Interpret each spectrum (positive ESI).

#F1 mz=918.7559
311.2535 [0.024]
573.4867 [0.127] = C37H65O4+
597.4866 [0.229] = C39H65O4+
599.5020 [0.072] = C39H67O4+
603.5341 [0.022] = C39H71O4+
605.5506 [0.029] = C39H73O4+
617.5125 [0.038] = C39H69O5+
619.5284 [0.049] = C39H71O5+
621.4879 [0.057] = C41H65O4+
623.5010 [0.072] = C41H67O4+
625.5166 [0.039] = C41H69O4+
647.5020 [0.043] = C43H67O4+
901.7269 [0.138] = C59H97O6+ loss of NH3
918.7532 [1.000] = C59H100NO6+ (precursor)
Call: Lipid: TG 56:9 (C59H96O6, [M+NH4]+). Retention time: 9.8 min.

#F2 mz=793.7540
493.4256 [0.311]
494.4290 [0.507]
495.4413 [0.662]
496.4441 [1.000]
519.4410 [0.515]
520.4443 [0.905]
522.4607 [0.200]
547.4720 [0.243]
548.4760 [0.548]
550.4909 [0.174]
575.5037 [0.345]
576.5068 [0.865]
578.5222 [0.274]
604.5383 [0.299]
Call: No annotation. Retention time: 9.8 min.

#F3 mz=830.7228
509.4564 [0.061] = C32H61O4+
531.4402 [0.036] = C34H59O4+
533.4574 [0.057] = C34H61O4+
535.4733 [0.149] = C34H63O4+
537.4862 [0.063] = C34H65O4+
557.4550 [0.061] = C36H61O4+
559.4745 [0.047] = C36H63O4+
571.4705 [0.067] = C37H63O4+
573.4875 [0.108] = C37H65O4+
575.5045 [0.040] = C37H67O4+
585.4852 [0.036] = C38H65O4+
601.5206 [0.060] = C39H69O4+
813.6969 [0.082] = C52H93O6+ loss of NH3
830.7220 [1.000] = C52H96NO6+ (precursor)
Call: triacylglycerol; TG 49:4; C52H92O6; [M+NH4]+. Retention time: 9.8 min.

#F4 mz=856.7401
337.2732 [0.030] = C21H37O3+
535.4710 [0.047] = C34H63O4+
557.4575 [0.044] = C36H61O4+
559.4722 [0.169] = C36H63O4+
561.4872 [0.255] = C36H65O4+
563.5046 [0.077] = C36H67O4+
575.5040 [0.046] = C37H67O4+
583.4711 [0.030] = C38H63O4+
585.4868 [0.027] = C38H65O4+
597.4883 [0.158] = C39H65O4+
599.5031 [0.183] = C39H67O4+
601.5224 [0.028] = C39H69O4+
839.7120 [0.160] = C54H95O6+ loss of NH3
856.7369 [1.000] = C54H98NO6+ (precursor)
Call: triacylglycerol; TG 51:5; C54H94O6; [M+NH4]+. Retention time: 9.9 min.

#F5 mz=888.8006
88.0766 [0.021]
88.1137 [0.112]
575.5041 [0.089] = C37H67O4+
577.5191 [1.000] = C37H69O4+
589.4832 [0.028]
615.4974 [0.052]
871.7394 [0.234]
Call: Likely formula C56H102O6 ([M+NH4]+, ion C56H106NO6+). Estimated probability 0.91. Retention time: 9.9 min.

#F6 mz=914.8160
88.0762 [0.226]
88.1131 [1.000]
599.5035 [0.052] = C39H67O4+
601.5198 [0.335] = C39H69O4+
603.5353 [0.801] = C39H71O4+
615.4992 [0.055] = C39H67O5+
897.7502 [0.221]
911.8817 [0.053]
Call: Ion formula C58H108NO6+; adduct and structure open. Estimated probability 0.99. Retention time: 9.9 min.

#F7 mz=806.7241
507.4414 [0.160] = C32H59O4+
509.4576 [0.479] = C32H61O4+
519.4421 [0.057] = C33H59O4+
521.4579 [0.074] = C33H61O4+
533.4577 [0.197] = C34H61O4+
535.4745 [0.092] = C34H63O4+
547.4725 [0.311] = C35H63O4+
549.4887 [0.106] = C35H65O4+
561.4889 [0.304] = C36H65O4+
563.5034 [0.080] = C36H67O4+
575.5020 [0.122] = C37H67O4+
589.5196 [0.081] = C38H69O4+
603.5334 [0.036] = C39H71O4+
806.7238 [1.000] = C50H96NO6+ (precursor)
Call: Lipid: TG 47:2 (C50H92O6, [M+NH4]+). Retention time: 9.9 min.

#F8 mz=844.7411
243.2112 [0.081] = C18H27+
261.2220 [0.129] = C18H29O+
545.4568 [0.386] = C35H61O4+
547.4725 [0.352] = C35H63O4+
549.4865 [0.921] = C35H65O4+
571.4720 [0.595] = C37H63O4+
573.4874 [0.453] = C37H65O4+
575.5038 [0.176] = C37H67O4+
599.5029 [0.383] = C39H67O4+
601.5189 [0.166] = C39H69O4+
603.5350 [0.184] = C39H71O4+
809.7013 [0.114] = C53H93O5+ loss of H2O + NH3
827.7122 [0.426] = C53H95O6+ loss of NH3
844.7365 [1.000] = C53H98NO6+ (precursor)
Call: Level 3: TG 50:4 | C53H94O6 | [M+NH4]+. Retention time: 10.0 min.

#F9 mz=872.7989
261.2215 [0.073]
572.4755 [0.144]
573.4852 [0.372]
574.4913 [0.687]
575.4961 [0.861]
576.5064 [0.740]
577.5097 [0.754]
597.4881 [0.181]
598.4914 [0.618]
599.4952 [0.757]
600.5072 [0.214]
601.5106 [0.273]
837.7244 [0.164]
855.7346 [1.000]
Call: Not annotated. Retention time: 10.0 min.

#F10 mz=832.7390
533.4561 [0.138] = C34H61O4+
535.4727 [0.394] = C34H63O4+
537.4880 [0.237] = C34H65O4+
545.4562 [0.047] = C35H61O4+
547.4722 [0.127] = C35H63O4+
559.4721 [0.240] = C36H63O4+
561.4881 [0.211] = C36H65O4+
573.4879 [0.313] = C37H65O4+
575.5040 [0.136] = C37H67O4+
587.5032 [0.135] = C38H67O4+
589.5197 [0.048] = C38H69O4+
601.5183 [0.075] = C39H69O4+
815.7120 [0.106] = C52H95O6+ loss of NH3
832.7389 [1.000] = C52H98NO6+ (precursor)
Call: triacylglycerol; TG 49:3; C52H94O6; [M+NH4]+. Retention time: 10.0 min.

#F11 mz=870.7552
243.2114 [0.114] = C18H27+
261.2217 [0.182] = C18H29O+
313.2747 [0.135] = C19H37O3+
337.2745 [0.119] = C21H37O3+
549.4885 [0.084] = C35H65O4+
571.4726 [0.250] = C37H63O4+
573.4865 [0.669] = C37H65O4+
575.5019 [0.911] = C37H67O4+
577.5177 [0.237] = C37H69O4+
597.4865 [0.792] = C39H65O4+
599.5028 [0.256] = C39H67O4+
835.7189 [0.169] = C55H95O5+ loss of H2O + NH3
853.7271 [0.797] = C55H97O6+ loss of NH3
870.7529 [1.000] = C55H100NO6+ (precursor)
Call: [M+NH4]+ of TG 52:5, C55H96O6 (rule-based lipid annotation). Retention time: 10.0 min.

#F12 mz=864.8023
88.0761 [0.208]
88.1132 [1.000]
100.1128 [0.045]
549.4911 [0.042] = C35H65O4+
551.5041 [0.591] = C35H67O4+
577.5170 [0.473] = C37H69O4+
579.5367 [0.059] = C37H71O4+
586.4821 [0.039]
591.5125 [0.043]
605.5521 [0.202] = C39H73O4+
622.4860 [0.037]
847.7350 [0.148]
862.0355 [0.046]
Call: Ion formula C54H106NO6+; adduct and structure open. Class: Glycerolipids. Estimated probability 0.98. Retention time: 10.0 min.

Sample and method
Species: Homo sapiens
Study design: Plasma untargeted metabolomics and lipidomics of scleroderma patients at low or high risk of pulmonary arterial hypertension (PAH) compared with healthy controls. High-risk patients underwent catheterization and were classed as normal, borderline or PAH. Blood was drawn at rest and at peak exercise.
Material: plasma
Clinical group: scleroderma, low risk of PAH
Treatment: peak exercise
Method: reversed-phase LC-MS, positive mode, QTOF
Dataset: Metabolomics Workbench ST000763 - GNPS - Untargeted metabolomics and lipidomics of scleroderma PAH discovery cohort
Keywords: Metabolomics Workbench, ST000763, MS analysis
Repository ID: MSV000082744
